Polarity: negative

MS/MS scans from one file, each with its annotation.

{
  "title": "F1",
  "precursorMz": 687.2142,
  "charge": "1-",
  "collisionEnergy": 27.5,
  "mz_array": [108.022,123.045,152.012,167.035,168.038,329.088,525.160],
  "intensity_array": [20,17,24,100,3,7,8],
  "ann": ["C6H4O2-•","C7H7O2-","C7H4O4-•","C8H7O4-","","C14H17O9-",""]
}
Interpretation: C30H39O18-; most likely C30H40O18 as [M-H]-. No structure assigned. Class: Tannins. Estimated probability 0.96.
Chance of each structure for C30H40O18 [M-H]-: COc1cc(C(=O)OCC23C4OC5(O)CC(C)(O4)C2(OC2OC(CO)C(OC4OC(CO)C(O)C(O)C4O)C(O)C2O)CC53)ccc1O (in silico), p=0.09; COc1cc(C(=O)OCC23C4OC5(O)CC(C)(O4)C2(OC2OC(COC4OC(CO)C(O)C(O)C4O)C(O)C(O)C2O)CC53)ccc1O (in silico), p=0.05; none of these, p=0.86

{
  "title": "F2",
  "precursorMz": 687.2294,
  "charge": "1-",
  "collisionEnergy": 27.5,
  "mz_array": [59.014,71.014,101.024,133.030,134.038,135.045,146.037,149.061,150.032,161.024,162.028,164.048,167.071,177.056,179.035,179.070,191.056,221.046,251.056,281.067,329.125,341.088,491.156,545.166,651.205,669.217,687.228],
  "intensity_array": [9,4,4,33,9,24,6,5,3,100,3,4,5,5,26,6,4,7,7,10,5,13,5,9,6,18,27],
  "ann": ["C2H3O2-","C3H3O2-","","C8H5O2-","","C8H7O2-","","C9H9O2-","","C9H5O3-","","","C9H11O3-","C10H9O3-","C9H7O4-","","C7H11O6-","C11H9O5-","C12H11O6-","C13H13O7-","C15H21O8-","C15H17O9-","C24H27O11-","C27H29O12-","","","C34H39O15- precursor"]
}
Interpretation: C34H39O15-; most likely C34H40O15 as [M-H]-. No structure assigned. Estimated probability 0.98.
Chance of each structure for C34H40O15 [M-H]-: COc1cc(C(O)C(CO)Oc2ccc(CCCOC3OC(COC(=O)C=Cc4ccc(O)c(O)c4)C(O)C(O)C3O)cc2O)ccc1O (in silico), p=0.19; none of these, p=0.81

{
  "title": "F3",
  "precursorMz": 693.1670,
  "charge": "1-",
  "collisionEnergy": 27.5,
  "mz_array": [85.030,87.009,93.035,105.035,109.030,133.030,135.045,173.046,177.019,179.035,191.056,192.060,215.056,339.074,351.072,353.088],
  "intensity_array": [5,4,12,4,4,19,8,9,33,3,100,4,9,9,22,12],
  "ann": ["C4H5O2-","","C6H5O-","C7H5O-","","C8H5O2-","C8H7O2-","C7H9O5-","C9H5O4-","","C7H11O6-","","C9H11O6-","C15H15O9-","C16H15O9-","C16H17O9-"]
}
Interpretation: C31H33O18-; most likely C31H34O18 as [M-H]-. No structure assigned. Estimated probability 0.84.

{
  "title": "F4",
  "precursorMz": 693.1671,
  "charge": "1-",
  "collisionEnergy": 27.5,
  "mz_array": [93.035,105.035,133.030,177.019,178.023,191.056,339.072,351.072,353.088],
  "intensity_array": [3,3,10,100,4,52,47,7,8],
  "ann": ["","","C8H5O2-","C9H5O4-","","C7H11O6-","C15H15O9-","C16H15O9-","C16H17O9-"]
}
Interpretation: Composition C31H33O18-; not identified further. Estimated probability 0.94.

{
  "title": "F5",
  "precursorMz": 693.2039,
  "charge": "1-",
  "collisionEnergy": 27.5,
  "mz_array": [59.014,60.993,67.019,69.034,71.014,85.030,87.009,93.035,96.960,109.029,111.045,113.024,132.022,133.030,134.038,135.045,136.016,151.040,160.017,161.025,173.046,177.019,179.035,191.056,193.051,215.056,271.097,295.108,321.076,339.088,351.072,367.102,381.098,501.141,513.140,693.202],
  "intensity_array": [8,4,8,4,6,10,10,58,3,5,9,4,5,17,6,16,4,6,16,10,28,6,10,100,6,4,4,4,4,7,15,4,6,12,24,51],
  "ann": ["C2H3O2-","","C4H3O-","C4H5O-","C3H3O2-","C4H5O2-","C3H3O3-","C6H5O-","","C6H5O2-","C6H7O2-","C5H5O3-","","C8H5O2-","","C8H7O2-","","C8H7O3-","","C9H5O3-","C7H9O5-","C9H5O4-","C9H7O4-","C7H11O6-","C10H9O4-","","","","","C19H15O6-","C16H15O9-","","C21H17O7-","C25H25O11-","","C32H37O17- precursor"]
}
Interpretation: C32H37O17-; most likely C32H38O17 as [M-H]-. No structure assigned. Estimated probability 0.98.

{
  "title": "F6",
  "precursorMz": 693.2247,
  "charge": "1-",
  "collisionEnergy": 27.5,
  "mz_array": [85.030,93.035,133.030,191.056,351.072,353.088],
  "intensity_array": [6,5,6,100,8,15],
  "ann": ["C4H5O2-","C6H5O-","C8H5O2-","C7H11O6-","C16H15O9-","C16H17O9-"]
}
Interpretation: Tentative composition C29H41O19-. Estimated probability 0.76.

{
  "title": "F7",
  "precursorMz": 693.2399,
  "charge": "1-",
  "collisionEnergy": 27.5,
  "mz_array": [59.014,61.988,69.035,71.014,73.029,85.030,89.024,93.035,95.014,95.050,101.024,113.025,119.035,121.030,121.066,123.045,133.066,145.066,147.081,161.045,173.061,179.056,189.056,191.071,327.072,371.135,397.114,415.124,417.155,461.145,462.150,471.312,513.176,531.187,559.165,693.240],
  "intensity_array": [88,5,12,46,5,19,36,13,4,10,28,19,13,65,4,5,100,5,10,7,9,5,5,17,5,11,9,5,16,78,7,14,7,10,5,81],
  "ann": ["C2H3O2-","","C4H5O-","C3H3O2-","C3H5O2-","C4H5O2-","C3H5O3-","C6H5O-","C5H3O2-","C6H7O-","C4H5O3-","C5H5O3-","C4H7O4-","C7H5O2-","C8H9O-","C7H7O2-","C9H9O-","C10H9O-","C10H11O-","C6H9O5-","C11H9O2-","C6H11O6-","C11H9O3-","C11H11O3-","C14H15O9-","C17H23O9-","C18H21O10-","","C22H25O8-","C23H25O10-","","","","C27H31O11-","","C33H41O16- precursor"]
}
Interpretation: C33H41O16-; most likely C33H42O16 as [M-H]-. No structure assigned. Estimated probability 0.99.
Chance of each structure for C33H42O16 [M-H]-: C=CCc1ccc(OC2OC(COC(=O)CC3CC4C(=COC(OC5OC(CO)C(O)C(O)C5O)C4C=C)C(=O)O3)C(O)C(O)C2O)cc1 (in silico), p=0.19; none of these, p=0.81

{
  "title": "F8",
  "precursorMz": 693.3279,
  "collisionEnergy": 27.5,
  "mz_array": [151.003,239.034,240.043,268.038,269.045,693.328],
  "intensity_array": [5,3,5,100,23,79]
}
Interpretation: Unknown.

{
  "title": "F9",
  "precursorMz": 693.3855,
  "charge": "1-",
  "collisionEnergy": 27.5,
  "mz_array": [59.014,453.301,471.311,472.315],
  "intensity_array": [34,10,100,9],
  "ann": ["C2H3O2-","C29H41O4-","C29H43O5-",""]
}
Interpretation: C37H57O12-; most likely C35H54O10 as [M+CH3COO]-. No structure assigned. Class: Prenol lipids. Estimated probability 0.91.

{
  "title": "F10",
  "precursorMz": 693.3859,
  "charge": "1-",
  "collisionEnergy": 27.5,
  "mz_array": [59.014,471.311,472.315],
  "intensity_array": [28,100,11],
  "ann": ["C2H3O2-","C29H43O5-",""]
}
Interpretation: C37H57O12-; most likely C35H54O10 as [M+CH3COO]-. No structure assigned. Estimated probability 0.90.

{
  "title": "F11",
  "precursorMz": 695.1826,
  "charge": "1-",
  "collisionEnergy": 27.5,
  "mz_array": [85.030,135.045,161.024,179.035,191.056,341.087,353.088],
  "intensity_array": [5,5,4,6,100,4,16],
  "ann": ["C4H5O2-","C8H7O2-","C9H5O3-","C9H7O4-","C7H11O6-","","C16H17O9-"]
}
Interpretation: C31H35O18-; most likely C31H36O18 as [M-H]-. No structure assigned. Estimated probability 0.77.

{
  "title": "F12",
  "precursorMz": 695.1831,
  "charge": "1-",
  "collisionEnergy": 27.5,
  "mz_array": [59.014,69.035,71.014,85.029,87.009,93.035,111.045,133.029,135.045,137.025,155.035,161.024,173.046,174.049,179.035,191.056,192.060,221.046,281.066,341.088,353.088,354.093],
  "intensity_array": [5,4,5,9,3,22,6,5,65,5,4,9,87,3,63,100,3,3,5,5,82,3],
  "ann": ["C2H3O2-","C4H5O-","C3H3O2-","C4H5O2-","","C6H5O-","C6H7O2-","C8H5O2-","C8H7O2-","C7H5O3-","C7H7O4-","C9H5O3-","C7H9O5-","","C9H7O4-","C7H11O6-","","","","C15H17O9-","C16H17O9-",""]
}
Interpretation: C31H35O18-; most likely C31H36O18 as [M-H]-. No structure assigned. Estimated probability 0.95.

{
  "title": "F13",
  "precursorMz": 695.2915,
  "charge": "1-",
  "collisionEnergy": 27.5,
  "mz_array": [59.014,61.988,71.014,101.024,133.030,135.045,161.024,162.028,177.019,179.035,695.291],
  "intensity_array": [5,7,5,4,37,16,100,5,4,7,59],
  "ann": ["C2H3O2-","","C3H3O2-","","C8H5O2-","C8H7O2-","C9H5O3-","","","C9H7O4-","C34H47O15- precursor"]
}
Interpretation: C34H47O15-; most likely C34H48O15 as [M-H]-. No structure assigned. Estimated probability 0.92.

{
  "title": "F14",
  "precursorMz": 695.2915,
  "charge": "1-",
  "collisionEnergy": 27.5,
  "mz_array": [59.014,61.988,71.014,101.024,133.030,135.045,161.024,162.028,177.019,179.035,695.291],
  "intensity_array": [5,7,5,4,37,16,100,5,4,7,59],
  "ann": ["C2H3O2-","","C3H3O2-","","C8H5O2-","C8H7O2-","C9H5O3-","","","C9H7O4-","C34H47O15- precursor"]
}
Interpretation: C34H47O15-; most likely C34H48O15 as [M-H]-. No structure assigned. Estimated probability 0.92.

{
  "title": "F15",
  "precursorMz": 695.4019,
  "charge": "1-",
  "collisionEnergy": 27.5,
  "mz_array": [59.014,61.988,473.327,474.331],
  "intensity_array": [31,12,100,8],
  "ann": ["C2H3O2-","","C29H45O5-",""]
}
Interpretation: Composition C37H59O12-; not identified further. Estimated probability 0.99.

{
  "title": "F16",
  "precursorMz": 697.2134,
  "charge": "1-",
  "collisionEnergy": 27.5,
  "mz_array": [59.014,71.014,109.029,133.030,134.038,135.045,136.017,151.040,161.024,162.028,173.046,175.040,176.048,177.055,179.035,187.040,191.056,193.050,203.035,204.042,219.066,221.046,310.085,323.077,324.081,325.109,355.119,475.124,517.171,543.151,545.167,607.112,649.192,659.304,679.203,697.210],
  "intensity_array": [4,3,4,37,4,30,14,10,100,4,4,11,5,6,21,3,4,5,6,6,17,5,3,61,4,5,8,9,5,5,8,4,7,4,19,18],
  "ann": ["C2H3O2-","","C6H5O2-","C8H5O2-","","C8H7O2-","C7H4O3-•","C8H7O3-","C9H5O3-","","","C10H7O3-","","C10H9O3-","C9H7O4-","","","C10H9O4-","C11H7O4-","","C12H11O4-","C11H9O5-","","C15H15O8-","","C19H17O5-","C20H19O6-","C23H23O11-","C26H29O11-","C27H27O12-","C27H29O12-","","","","C35H35O14- loss of H2O","C35H37O15- precursor"]
}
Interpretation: C35H37O15-; most likely C35H38O15 as [M-H]-. No structure assigned. Estimated probability 0.94.

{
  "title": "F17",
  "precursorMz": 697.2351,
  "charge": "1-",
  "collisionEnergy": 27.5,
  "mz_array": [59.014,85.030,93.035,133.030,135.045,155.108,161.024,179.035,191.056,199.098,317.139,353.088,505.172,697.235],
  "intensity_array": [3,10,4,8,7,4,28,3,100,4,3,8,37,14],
  "ann": ["","C4H5O2-","C6H5O-","C8H5O2-","C8H7O2-","C9H15O2-","C9H5O3-","","C7H11O6-","","","C16H17O9-","C25H29O11-","C32H41O17- precursor"]
}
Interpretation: Composition C32H41O17-; not identified further. Estimated probability 0.94.

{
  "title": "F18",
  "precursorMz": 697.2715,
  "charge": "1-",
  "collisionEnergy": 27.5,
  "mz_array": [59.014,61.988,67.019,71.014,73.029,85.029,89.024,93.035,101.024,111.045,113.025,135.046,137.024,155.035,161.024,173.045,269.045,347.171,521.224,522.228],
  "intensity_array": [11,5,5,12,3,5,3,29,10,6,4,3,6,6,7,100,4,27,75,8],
  "ann": ["C2H3O2-","","C4H3O-","C3H3O2-","","C4H5O2-","","C6H5O-","C4H5O3-","C6H7O2-","","","C7H5O3-","C7H7O4-","C9H5O3-","C7H9O5-","","C16H27O8-","C23H37O13-",""]
}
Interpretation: C33H45O16-; most likely C33H46O16 as [M-H]-. No structure assigned. Estimated probability 0.90.
